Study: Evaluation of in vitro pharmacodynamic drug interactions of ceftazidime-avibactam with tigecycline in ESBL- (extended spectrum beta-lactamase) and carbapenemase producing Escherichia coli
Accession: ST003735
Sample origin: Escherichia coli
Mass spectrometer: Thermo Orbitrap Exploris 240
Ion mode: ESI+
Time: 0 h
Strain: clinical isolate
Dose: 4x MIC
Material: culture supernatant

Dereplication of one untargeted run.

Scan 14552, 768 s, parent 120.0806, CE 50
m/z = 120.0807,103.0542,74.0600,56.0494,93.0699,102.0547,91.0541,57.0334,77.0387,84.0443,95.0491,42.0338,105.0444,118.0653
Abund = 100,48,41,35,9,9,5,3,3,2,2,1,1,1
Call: The ion is C8H10N+. Possibly formed in the source.
Annotated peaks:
- 120.0807 precursor
- 103.0542 C8H7+
- 93.0699 C7H9+
- 91.0541 C7H7+
- 77.0387 C6H5+
- 56.0494 C3H6N+

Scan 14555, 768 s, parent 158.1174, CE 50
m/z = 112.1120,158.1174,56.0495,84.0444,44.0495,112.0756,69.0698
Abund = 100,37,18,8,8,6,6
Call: The ion is C8H16NO2+. Likely class: Carboxylic acids and derivatives. Possibly formed in the source.
Annotated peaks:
- 158.1174 precursor
- 112.1120 C7H14N+
- 112.0756 C6H10NO+
- 84.0444 C4H6NO+
- 69.0698 C5H9+
- 56.0495 C3H6N+
- 44.0495 C2H6N+

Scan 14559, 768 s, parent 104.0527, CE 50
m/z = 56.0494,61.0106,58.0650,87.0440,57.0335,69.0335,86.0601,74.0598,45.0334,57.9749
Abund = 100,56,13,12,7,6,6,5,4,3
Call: The ion is C4H10NS+. Possibly formed in the source.
Annotated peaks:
- 61.0106 C2H5S+
- 58.0650 C3H8N+
- 56.0494 C3H6N+

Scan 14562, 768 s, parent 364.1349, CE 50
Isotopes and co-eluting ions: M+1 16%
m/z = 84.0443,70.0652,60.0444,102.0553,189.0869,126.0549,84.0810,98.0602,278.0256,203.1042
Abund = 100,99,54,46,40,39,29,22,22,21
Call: Likely formula C13H21N3O9 ([M+H]+, ion C13H22N3O9+).
Annotated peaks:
- 278.0256 C7H8N3O9+
- 203.1042 C11H13N3O+•
- 189.0869 C7H13N2O4+
- 126.0549 C6H8NO2+
- 102.0553 C4H8NO2+
- 98.0602 C5H8NO+
- 84.0810 C5H10N+
- 84.0443 C4H6NO+
- 70.0652 C4H8N+
- 60.0444 C2H6NO+

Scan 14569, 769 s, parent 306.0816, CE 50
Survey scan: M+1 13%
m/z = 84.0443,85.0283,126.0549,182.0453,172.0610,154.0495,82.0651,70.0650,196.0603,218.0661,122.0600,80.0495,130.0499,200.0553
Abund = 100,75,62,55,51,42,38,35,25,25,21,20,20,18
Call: Likely formula C11H15NO9 ([M+H]+, ion C11H16NO9+). Likely class: Carboxylic acids and derivatives.
Annotated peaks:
- 218.0661 C8H12NO6+
- 200.0553 C8H10NO5+
- 196.0603 C9H10NO4+
- 182.0453 C8H8NO4+
- 172.0610 C7H10NO4+
- 154.0495 C7H8NO3+
- 130.0499 C5H8NO3+
- 126.0549 C6H8NO2+
- 122.0600 C7H8NO+
- 85.0283 C4H5O2+
- 84.0443 C4H6NO+
- 82.0651 C5H8N+
- 80.0495 C5H6N+
- 70.0650 C4H8N+

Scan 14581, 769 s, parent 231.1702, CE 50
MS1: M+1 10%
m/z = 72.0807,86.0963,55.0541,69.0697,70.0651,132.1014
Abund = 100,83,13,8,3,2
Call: C11H22N2O3, seen as [M+H]+. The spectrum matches ValylIsoleucine, CCC(C)C(NC(=O)C(N)C(C)C)C(=O)O (MSI level 2). Stereochemistry is not determined. Class: Organic acids and derivatives > Carboxylic acids and derivatives.
Annotated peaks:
- 132.1014 C6H14NO2+
- 86.0963 C5H12N+
- 72.0807 C4H10N+
- 70.0651 C4H8N+
- 55.0541 C4H7+

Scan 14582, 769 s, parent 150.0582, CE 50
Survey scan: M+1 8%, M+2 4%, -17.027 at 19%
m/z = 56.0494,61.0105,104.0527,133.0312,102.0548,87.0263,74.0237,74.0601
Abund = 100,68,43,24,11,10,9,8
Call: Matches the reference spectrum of Methionine. Formula C5H11NO2S, ion [M+H]+, structure CSCCC(N)C(=O)O. Class: Organic acids and derivatives > Carboxylic acids and derivatives.
Annotated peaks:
- 133.0312 C5H9O2S+
- 104.0527 C4H10NS+
- 102.0548 C4H8NO2+
- 87.0263 C4H7S+
- 74.0601 C3H8NO+
- 74.0237 C2H4NO2+
- 61.0105 C2H5S+
- 56.0494 C3H6N+

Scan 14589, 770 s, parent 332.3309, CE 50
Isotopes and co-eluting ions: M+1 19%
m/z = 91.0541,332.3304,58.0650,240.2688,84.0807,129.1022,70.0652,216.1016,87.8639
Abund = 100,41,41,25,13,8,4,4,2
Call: The ion is C23H42N+. Likely class: Benzene and substituted derivatives.
Annotated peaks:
- 332.3304 precursor
- 240.2688 C16H34N+
- 91.0541 C7H7+
- 84.0807 C5H10N+
- 70.0652 C4H8N+
- 58.0650 C3H8N+
